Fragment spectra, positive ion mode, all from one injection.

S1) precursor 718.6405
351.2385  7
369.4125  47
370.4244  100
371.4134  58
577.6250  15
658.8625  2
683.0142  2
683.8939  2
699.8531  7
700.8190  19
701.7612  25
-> Not annotated. Observed at 4299 s.

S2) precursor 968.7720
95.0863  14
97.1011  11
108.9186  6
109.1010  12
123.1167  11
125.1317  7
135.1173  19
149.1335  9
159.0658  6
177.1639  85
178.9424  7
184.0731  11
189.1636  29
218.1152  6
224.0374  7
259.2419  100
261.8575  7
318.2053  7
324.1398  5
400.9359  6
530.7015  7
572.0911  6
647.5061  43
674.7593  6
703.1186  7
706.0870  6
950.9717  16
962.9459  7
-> triacylglycerol; TG 60:12; C63H98O6; [M+NH4]+. Observed at 4321 s.
Peak assignments: 95.0863: C7H11+; 97.1011: C7H13+; 109.1010: C8H13+; 123.1167: C9H15+; 125.1317: C9H17+; 135.1173: C10H15+; 149.1335: C11H17+; 159.0658: C7H11O4+; 177.1639: C13H21+; 189.1636: C14H21+; 259.2419: C19H31+; 318.2053: C19H28NO3+; 324.1398: C23H18NO+; 647.5061: C43H67O4+

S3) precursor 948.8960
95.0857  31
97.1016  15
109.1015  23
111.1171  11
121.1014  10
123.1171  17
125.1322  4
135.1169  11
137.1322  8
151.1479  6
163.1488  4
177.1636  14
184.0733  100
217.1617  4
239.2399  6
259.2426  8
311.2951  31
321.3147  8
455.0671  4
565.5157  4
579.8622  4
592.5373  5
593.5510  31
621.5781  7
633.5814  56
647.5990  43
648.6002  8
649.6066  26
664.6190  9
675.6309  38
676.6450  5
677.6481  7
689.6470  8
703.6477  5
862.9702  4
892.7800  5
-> [M+NH4]+ of TG 57:1, C60H114O6 (rule-based lipid annotation). Sum composition; the individual chains are not resolved. Observed at 4358 s.
Peak assignments: 95.0857: C7H11+; 97.1016: C7H13+; 109.1015: C8H13+; 111.1171: C8H15+; 121.1014: C9H13+; 123.1171: C9H15+; 125.1322: C9H17+; 135.1169: C10H15+; 137.1322: C10H17+; 151.1479: C11H19+; 163.1488: C12H19+; 177.1636: C13H21+; 259.2426: C19H31+; 311.2951: C20H39O2+; 321.3147: C22H41O+; 593.5510: C38H73O4+; 633.5814: C41H77O4+; 647.5990: C42H79O4+; 675.6309: C44H83O4+; 677.6481: C44H85O4+; 689.6470: C45H85O4+

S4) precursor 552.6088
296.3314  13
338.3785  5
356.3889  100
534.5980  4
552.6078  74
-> The ion is C37H78NO+. (p = 1.00). Observed at 4361 s.
Peak assignments: 296.3314: C20H42N+; 338.3785: C23H48N+; 356.3889: C23H50NO+ loss of C14H28; 534.5980: C37H76N+ loss of H2O; 552.6078: C37H78NO+ precursor

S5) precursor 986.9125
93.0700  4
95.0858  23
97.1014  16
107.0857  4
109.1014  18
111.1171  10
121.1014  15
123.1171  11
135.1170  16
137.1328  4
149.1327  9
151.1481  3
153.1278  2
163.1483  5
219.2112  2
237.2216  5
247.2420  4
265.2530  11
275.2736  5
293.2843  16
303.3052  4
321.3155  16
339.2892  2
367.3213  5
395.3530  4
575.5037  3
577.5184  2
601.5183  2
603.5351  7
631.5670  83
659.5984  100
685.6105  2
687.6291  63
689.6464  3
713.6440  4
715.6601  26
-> [M+NH4]+ of TG 60:3, C63H116O6 (rule-based lipid annotation). Observed at 4370 s.
Peak assignments: 95.0858: C7H11+; 97.1014: C7H13+; 107.0857: C8H11+; 109.1014: C8H13+; 111.1171: C8H15+; 121.1014: C9H13+; 123.1171: C9H15+; 135.1170: C10H15+; 137.1328: C10H17+; 149.1327: C11H17+; 163.1483: C12H19+; 237.2216: C16H29O+; 247.2420: C18H31+; 265.2530: C18H33O+; 275.2736: C20H35+; 293.2843: C20H37O+; 303.3052: C22H39+; 321.3155: C22H41O+; 367.3213: C23H43O3+; 395.3530: C25H47O3+; 603.5351: C39H71O4+; 631.5670: C41H75O4+; 659.5984: C43H79O4+; 687.6291: C45H83O4+; 713.6440: C47H85O4+; 715.6601: C47H87O4+

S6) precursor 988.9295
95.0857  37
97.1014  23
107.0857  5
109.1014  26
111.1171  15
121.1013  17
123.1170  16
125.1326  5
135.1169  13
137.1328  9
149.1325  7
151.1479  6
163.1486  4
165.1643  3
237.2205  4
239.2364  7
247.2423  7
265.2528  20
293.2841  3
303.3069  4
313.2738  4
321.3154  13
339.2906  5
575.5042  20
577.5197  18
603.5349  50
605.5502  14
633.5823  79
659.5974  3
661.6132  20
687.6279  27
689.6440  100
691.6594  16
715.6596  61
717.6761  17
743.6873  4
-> Lipid: TG 60:2 (C63H118O6, [M+NH4]+). Observed at 4406 s.
Peak assignments: 95.0857: C7H11+; 97.1014: C7H13+; 107.0857: C8H11+; 109.1014: C8H13+; 111.1171: C8H15+; 121.1013: C9H13+; 123.1170: C9H15+; 125.1326: C9H17+; 135.1169: C10H15+; 137.1328: C10H17+; 149.1325: C11H17+; 151.1479: C11H19+; 163.1486: C12H19+; 239.2364: C16H31O+; 247.2423: C18H31+; 265.2528: C18H33O+; 321.3154: C22H41O+; 339.2906: C21H39O3+; 575.5042: C37H67O4+; 577.5197: C37H69O4+; 603.5349: C39H71O4+; 605.5502: C39H73O4+; 633.5823: C41H77O4+; 661.6132: C43H81O4+; 687.6279: C45H83O4+; 689.6440: C45H85O4+; 691.6594: C45H87O4+; 715.6596: C47H87O4+; 717.6761: C47H89O4+

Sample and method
Organism: Homo sapiens
Instrument: LTQ Orbitrap Velos
Preparation in this study: MPLEx chloroform/methanol extraction of cells, lipid (organic) phase dried; LC-MS/MS lipidomics in positive mode on a C18 HSS T3 column, LTQ Orbitrap Velos.
Material: primary lung fibroblasts
Treatment: icMERS-CoV infection
Method: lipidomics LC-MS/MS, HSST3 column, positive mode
Time: 0 h
Title: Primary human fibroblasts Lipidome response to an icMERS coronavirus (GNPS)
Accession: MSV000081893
